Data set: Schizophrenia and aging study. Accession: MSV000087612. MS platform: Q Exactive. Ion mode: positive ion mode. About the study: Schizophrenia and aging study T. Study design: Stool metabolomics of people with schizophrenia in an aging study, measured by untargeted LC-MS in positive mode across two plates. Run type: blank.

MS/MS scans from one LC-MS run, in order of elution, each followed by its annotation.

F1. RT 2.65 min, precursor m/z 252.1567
252.1567	100 = precursor
59.0495	63 = C3H7O+
123.0804	21
115.0755	12 = C6H11O2+
107.0855	12 = C8H11+
111.0805	12 = C7H11O+
195.1015	11
81.0700	11 = C6H9+
153.0912	11 = C9H13O2+
119.0856	11 = C9H11+
133.1015	10 = C10H13+
137.0599	9 = C8H9O2+
121.1013	9
137.0962	9 = C9H13O+
Call: Composition C12H23NNaO3+; not identified further. This ion alone may not settle the call.

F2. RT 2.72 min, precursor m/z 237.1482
179.1068	100 = C11H15O2+
123.0805	80
237.1472	50 = precursor
137.0963	41 = C9H13O+
163.0753	36 = C10H11O2+
105.0334	35 = C7H5O+
121.1014	25
159.1167	24 = C12H15+
86.0964	22
59.0496	18 = C3H7O+
135.1170	17 = C10H15+
177.1274	16 = C12H17O+
89.0597	15
107.0856	14 = C8H11+
Call: Formula only (level 4): ion C14H21O3+; adduct uncertain.

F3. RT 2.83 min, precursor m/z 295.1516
171.1380	100 = C10H19O2+
295.1519	64 = precursor
90.9766	39
59.0496	29 = C3H7O+
172.1412	25
157.0498	24 = C7H9O4+
123.0805	24
87.0442	20 = C4H7O2+
158.9642	18
99.0443	17 = C5H7O2+
89.0598	14 = C4H9O2+
95.0857	13 = C7H11+
111.0806	12 = C7H11O+
137.0966	12 = C9H13O+
Call: Composition C14H24NaO5+; not identified further. This ion alone may not settle the call.
